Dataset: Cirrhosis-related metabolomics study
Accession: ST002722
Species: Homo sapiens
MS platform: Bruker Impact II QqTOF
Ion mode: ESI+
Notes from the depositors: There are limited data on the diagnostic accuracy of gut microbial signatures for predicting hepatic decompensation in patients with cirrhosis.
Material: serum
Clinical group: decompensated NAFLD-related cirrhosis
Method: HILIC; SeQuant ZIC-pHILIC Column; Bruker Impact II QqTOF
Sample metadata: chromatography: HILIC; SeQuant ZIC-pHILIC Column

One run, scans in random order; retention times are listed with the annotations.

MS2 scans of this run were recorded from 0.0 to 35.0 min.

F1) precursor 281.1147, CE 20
strong (>30%): 84.0440 [C4H6NO+ loss of C9H11NO4] 107.0492 [C7H7O+ loss of C6H10N2O4] 170.0449 [C7H8NO4+ loss of C6H9NO]
medium (5-30%): 114.0555 [C5H8NO2+ loss of C8H9NO3] 142.0519 [C6H8NO3+ loss of C7H9NO2]
Assignment: Ion C13H17N2O5+, likely [M+H]+ of C13H16N2O5; structure open. Class: Carboxylic acids and derivatives. RT = 5.5 min.
Structure candidates for C13H16N2O5 [M+H]+, most likely first: 5-amino-5-oxo-2-[(2-phenoxyacetyl)amino]pentanoic acid, NC(=O)CCC(NC(=O)COc1ccccc1)C(=O)O (in silico): 0.22 | something else: 0.78

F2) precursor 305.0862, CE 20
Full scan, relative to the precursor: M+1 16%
strong (>30%): 129.0553 [C6H9O3+ loss of C6H8O6]
medium (5-30%): 85.0285 [C4H5O2+] 101.0594 [C5H9O2+] 130.0639 141.0184 [C6H5O4+ loss of C6H12O5]
weak (<5%): 73.0280 95.0124 113.0237 [C5H5O3+ loss of C7H12O6] 159.0307
Assignment: Ion C12H17O9+, likely [M+H]+ of C12H16O9; structure open. RT = 6.2 min.
Structure candidates for C12H16O9 [M+H]+, most likely first: CC1=C(OC2OC(C(=O)O)C(O)C(O)C2O)C(=O)C(C)O1 (in silico): 0.16 | something else: 0.84

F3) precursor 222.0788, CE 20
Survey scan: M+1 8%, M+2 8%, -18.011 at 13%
strong (>30%): 84.0443 [C4H6NO+ loss of C4H10O3S] 88.0391 [C3H6NO2+ loss of C5H10O2S] 130.0504 [C5H8NO3+ loss of C3H8OS]
medium (5-30%): 89.0426 112.0396 [C5H6NO2+ loss of C3H10O2S] 131.0531
weak (<5%): 73.0103 81.0576 85.0479 97.0104 114.0377 [C5H8NS+ loss of C3H8O4] 120.0123 137.0148 178.0541
Assignment: Ion C8H16NO4S+, likely [M+H]+ of C8H15NO4S; structure open. RT = 5.6 min.
Structure candidates for C8H15NO4S [M+H]+, most likely first: N-Acetyl-S- (3-hydroxypropyl)-cysteine, CC(=O)NC(CSCCCO)C(=O)O: 0.30 | N-Acetyl-S-(2-hydroxypropyl)-cysteine, CC(=O)NC(CSCC(C)O)C(=O)O: 0.30 | something else: 0.40

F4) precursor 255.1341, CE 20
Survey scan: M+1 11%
strong (>30%): 84.0809 [C5H10N+ loss of C7H9NO4] 167.1187 [C9H15N2O+ loss of C3H4O3]
medium (5-30%): 126.0920 [C7H12NO+ loss of C5H7NO3] 150.0911 [C9H12NO+ loss of C3H7NO3] 209.1287 [C11H17N2O2+ loss of CH2O2]
Assignment: Ion formula C12H19N2O4+; adduct and structure open. Class: Carboxylic acids and derivatives. RT = 5.6 min

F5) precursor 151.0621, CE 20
strong (>30%): 110.0348 [C4H4N3O+ loss of C2H3N] 151.0624 [C6H7N4O+ (precursor)]
medium (5-30%): 94.0391 [C4H4N3+ loss of C2H3NO] 108.0446
Assignment: Ion formula C6H7N4O+; adduct and structure open. RT = 5.8 min

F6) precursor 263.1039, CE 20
strong (>30%): 84.0442 [C4H6NO+ loss of C9H9NO3] 91.0540 [C7H7+ loss of C6H8N2O4] 130.0508 [C5H8NO3+ loss of C8H7NO]
medium (5-30%): 83.0603 [C4H7N2+ loss of C9H8O4] 129.0659 [C5H9N2O2+ loss of C8H6O2] 136.0764 [C8H10NO+ loss of C5H5NO3] 147.0773 [C5H11N2O3+ loss of C8H4O] 157.0765 [C10H9N2+ loss of C3H6O4] 158.0604 [C10H8NO+ loss of C3H7NO3] 175.0867 [C10H11N2O+ loss of C3H4O3] 221.0912 [C11H13N2O3+ loss of C2H2O]
weak (<5%): 132.0441 [C8H6NO+ loss of C5H9NO3]
Assignment: Ion formula C13H15N2O4+; adduct and structure open. Class: Carboxylic acids and derivatives. RT = 5.8 min

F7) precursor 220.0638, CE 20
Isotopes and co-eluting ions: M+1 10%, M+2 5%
strong (>30%): 84.0442 [C4H6NO+ loss of C4H8O3S] 88.0392 [C3H6NO2+ loss of C5H8O2S] 130.0504 [C5H8NO3+ loss of C3H6OS]
medium (5-30%): 112.0396 [C5H6NO2+ loss of C3H8O2S] 114.0372 [C5H8NS+ loss of C3H6O4] 131.0539
weak (<5%): 73.0106 74.0229 75.0312 80.0496 81.0571 89.0425 120.0119 137.0151 156.0808 162.0233 178.0540 [C6H12NO3S+ loss of C2H2O]
Assignment: Ion C8H14NO4S+, likely [M+H]+ of C8H13NO4S; structure open. RT = 5.6 min.
Structure candidates for C8H13NO4S [M+H]+, most likely first: N-acetylalliin, C=CCS(=O)CC(NC(C)=O)C(=O)O: 0.13 | something else: 0.87

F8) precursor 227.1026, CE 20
strong (>30%): 70.0650 [C4H8N+ loss of C6H7NO4] 84.0435 [C4H6NO+ loss of C6H9NO3] 95.0856 [C7H11+ loss of C3H4N2O4] 116.0702 [C5H10NO2+ loss of C5H5NO2]
Assignment: Ion formula C10H15N2O4+; adduct and structure open. RT = 6.1 min.
Structure candidates, most likely first: PyroGlu-Pro, O=C1CCC(C(=O)N2CCCC2C(=O)O)N1 as [M+H]+: 0.07 | Glu-Pro, NC(CCC(=O)O)C(=O)N1CCCC1C(=O)O as [M+H-H2O]+: 0.04 | something else: 0.89

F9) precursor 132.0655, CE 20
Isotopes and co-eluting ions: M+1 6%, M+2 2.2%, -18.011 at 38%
strong (>30%): 72.0441 [C3H6NO+ loss of C2H4O2] 73.0649 [C4H9O+ loss of CHNO2] 90.0547 [C3H8NO2+ loss of C2H2O]
medium (5-30%): 86.0600 [C4H8NO+ loss of CH2O2]
Assignment: Ion C5H10NO3+, likely [M+H]+ of C5H9NO3; structure open. Class: Carboxylic acids and derivatives. RT = 6.1 min.
Structure candidates for C5H9NO3 [M+H]+, most likely first: N-Acetyl-beta-alanine, CC(=O)NCCC(=O)O: 0.08 | N-acetylalanine, CC(=O)NC(C)C(=O)O: 0.04 | something else: 0.88

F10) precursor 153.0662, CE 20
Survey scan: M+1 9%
strong (>30%): 153.0665 [C7H9N2O2+ (precursor)]
medium (5-30%): 108.0445 [C6H6NO+ loss of CH3NO] 110.0604 [C6H8NO+ loss of HNCO] 126.0557
weak (<5%): 65.0387 [C5H5+ loss of C2H4N2O2] 67.0412 70.0281 [C3H4NO+ loss of C4H5NO] 78.0335 [C5H4N+ loss of C2H5NO2] 80.0495 [C5H6N+ loss of C2H3NO2] 82.0652 [C5H8N+ loss of C2HNO2] 92.0498 [C6H6N+ loss of CH3NO2] 96.0440 122.0244 [C6H4NO2+ loss of CH5N] 136.0403 [C7H6NO2+ loss of NH3]
Assignment: Level 2: N1-Methyl-2-pyridone-5-carboxamide | C7H8N2O2 | [M+H]+ | Cn1cc(C(=N)O)ccc1=O. RT = 5.7 min

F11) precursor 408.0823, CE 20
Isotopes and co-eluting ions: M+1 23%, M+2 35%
strong (>30%): 286.0260 [C15H9ClNO3+ loss of C4H10O4] 304.0369 [C15H11ClNO4+ loss of C4H8O3] 408.0845 [C19H19ClNO7+ (precursor)]
medium (5-30%): 287.0290 288.0229 305.0400 306.0339 [C18H9ClNO2+ loss of CH10O5] 332.0659 362.0422 [C17H13ClNO6+ loss of C2H6O]
weak (<5%): 258.0314 289.0247 307.0354 334.0635 363.0459 364.0376
Assignment: Ion C19H19ClNO7+, likely [M+H]+ of C19H18ClNO7; structure open. Class: Benzene and substituted derivatives. RT = 6.2 min.
Structure candidates for C19H18ClNO7 [M+H]+, most likely first: CCOC(=O)c1c(COCC(=O)O)nc(C)c(C(=O)O)c1-c1ccccc1Cl: 0.49 | CCOC(=O)c1c(C)nc(CO)c(C(=O)OCC(=O)O)c1-c1ccccc1Cl (in silico): 0.03 | something else: 0.48

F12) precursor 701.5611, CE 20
strong (>30%): 184.0736 [C5H15NO4P+]
medium (5-30%): 701.5612 [C39H78N2O6P+ (precursor)]
weak (<5%): 89.0598 185.0769 685.4297 699.4426
Assignment: Fragments are those of a sphingomyelin. Mass fits SM 34:2;O2, C39H77N2O6P, as [M+H]+. RT = 6.1 min

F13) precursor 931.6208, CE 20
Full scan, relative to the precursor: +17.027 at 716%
strong (>30%): 466.3155 931.6227 [C52H87N2O12+ (precursor)]
medium (5-30%): 412.2831 [C26H38NO3+] 430.2948 [C26H40NO4+] 448.3058 449.3065 467.3190 468.3106 [C29H42NO4+] 469.3098 483.3427 496.3422 [C31H46NO4+]
weak (<5%): 133.0873 431.2994 464.1907 484.3473 497.3351 520.3416 915.6309 916.6251
Assignment: Ion formula C52H87N2O12+; adduct and structure open. Class: Steroids and steroid derivatives. RT = 5.7 min

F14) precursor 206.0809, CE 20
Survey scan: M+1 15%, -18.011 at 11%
strong (>30%): 118.0657 [C8H8N+ from *c1c[nH]c2ccccc12] 130.0656 [C9H8N+ indolylmethyl (quinolinium)] 146.0602 [C9H8NO+ loss of C2H4O2] 160.0766 [C10H10NO+ loss of CH2O2]
medium (5-30%): 132.0821 [C9H10N+ from *Cc1c[nH]c2ccccc12] 170.0611 [C11H8NO+ loss of 2 H2O] 188.0709 [C11H10NO2+ loss of H2O] 206.0805 [C11H12NO3+ (precursor)]
Assignment: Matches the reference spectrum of Indolelactic acid. Formula C11H11NO3, ion [M+H]+, structure O=C(O)C(O)Cc1c[nH]c2ccccc12. Regioisomers cannot be ruled out by MS2. RT = 5.7 min

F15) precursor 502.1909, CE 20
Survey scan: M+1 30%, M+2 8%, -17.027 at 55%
strong (>30%): 125.0970 [C8H13O+] 143.1072 [C8H15O2+]
medium (5-30%): 97.1018 [C7H13+] 144.1112 149.0242 [C8H5O3+] 151.0752 [C9H11O2+] 161.1178 [C8H17O3+] 167.0341 [C8H7O4+] 291.1226 [C16H19O5+] 309.1334 [C16H21O6+ loss of C6H11NO6] 310.1355 467.1544 [C22H27O11+ loss of H2O + NH3] 502.1945 [C22H32NO12+ (precursor)]
weak (<5%): 83.0856 85.0284 289.1823 307.1901 468.1559
Assignment: Ion C22H32NO12+, likely [M+NH4]+ of C22H28O12; structure open. RT = 5.5 min

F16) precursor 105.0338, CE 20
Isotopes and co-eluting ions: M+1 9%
strong (>30%): 77.0387 [C6H5+ loss of CO] 95.0495 105.0335 [C7H5O+ (precursor)]
Assignment: Ion formula C7H5O+; adduct and structure open. May be an in-source fragment. RT = 5.3 min

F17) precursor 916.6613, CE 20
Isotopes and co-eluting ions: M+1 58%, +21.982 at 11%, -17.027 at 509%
strong (>30%): 432.3096 450.3203 467.3474 899.6346 [C52H87N2O10+ loss of NH3]
medium (5-30%): 89.0600 103.0752 [C5H11O2+] 133.0871 414.3000 433.3141 451.3244 452.3282 468.3533 900.6364 [C51H86N3O10+ loss of CH4] 901.6415 916.6507
weak (<5%): 131.1078 147.1045 415.3026 466.1988
Assignment: Ion formula C52H90N3O10+; adduct and structure open. Another ion of the same compound would help confirm this. RT = 5.4 min

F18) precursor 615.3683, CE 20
strong (>30%): 385.3097 [C26H41O2+] 403.3204 [C26H43O3+] 404.3271 421.3302 [C26H45O4+ loss of C6H10O7] 579.3566 [C32H51O9+ loss of 2 H2O]
medium (5-30%): 439.3430 [C26H47O5+ loss of C6H8O6]
Assignment: Ion C32H55O11+, likely [M+H]+ of C32H54O11; structure open. Class: Steroids and steroid derivatives. RT = 6.0 min

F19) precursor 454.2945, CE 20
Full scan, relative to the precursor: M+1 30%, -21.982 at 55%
strong (>30%): 313.2731 [C19H37O3+ loss of C2H8NO4P] 454.2933 [C21H45NO7P+ (precursor)]
medium (5-30%): 155.0095 [C3H8O5P+] 223.1697 [C14H23O2+] 241.1796 [C14H25O3+] 259.1894 [C14H27O4+ loss of C7H18NO3P] 311.2581 [C19H35O3+ loss of C2H10NO4P] 314.2762 337.2766 419.2558 [C21H40O6P+ loss of H2O + NH3] 421.2692 436.2817 [C21H43NO6P+ loss of H2O]
Assignment: lysophosphatidylethanolamine; LPE 16:0; C21H44NO7P; [M+H]+. RT = 5.7 min

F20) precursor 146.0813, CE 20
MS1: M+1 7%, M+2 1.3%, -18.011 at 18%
strong (>30%): 86.0600 [C4H8NO+ from *CCNC(C)=O]
medium (5-30%): 87.0440 [C4H7O2+ from *CCCC(=O)O]
weak (<5%): 69.0337 [C4H5O+ loss of C2H7NO2] 87.0634 104.0711 [C4H10NO2+ loss of C2H2O]
Assignment: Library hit: 4-acetamidobutanoate; C6H11NO3; [M+H]+; CC(=O)NCCCC(=O)O. RT = 5.6 min

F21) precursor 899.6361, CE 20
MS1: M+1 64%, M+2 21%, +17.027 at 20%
strong (>30%): 414.3005 [C26H40NO3+] 432.3108 [C26H42NO4+] 450.3214 899.6351 [C52H87N2O10+ (precursor)]
medium (5-30%): 415.3038 433.3151 451.3242
weak (<5%): 133.0884 434.3172 452.3282
Assignment: Tentative composition C52H87N2O10+. RT = 5.4 min

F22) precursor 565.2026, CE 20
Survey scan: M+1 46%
strong (>30%): 151.0619 283.1034
medium (5-30%): 104.1068 [C5H14NO+] 152.0645 154.0616 [C6H8N3O2+] 184.0741 286.1009
weak (<5%): 284.1063
Assignment: Ion formula C22H29N8O10+; adduct and structure open. RT = 6.3 min.
Structure candidates for C11H14N4O5 [2M+H]+, most likely first: 6-O-methylinosine, COc1ncnc2c1ncn2C1OC(CO)C(O)C1O: 0.30 | 1-Methylinosine, Cn1cnc2c(ncn2C2OC(CO)C(O)C2O)c1=O: 0.12 | dehydrocoformycin, O=C1CNC=Nc2c1ncn2C1OC(CO)C(O)C1O: 0.03 | something else: 0.55
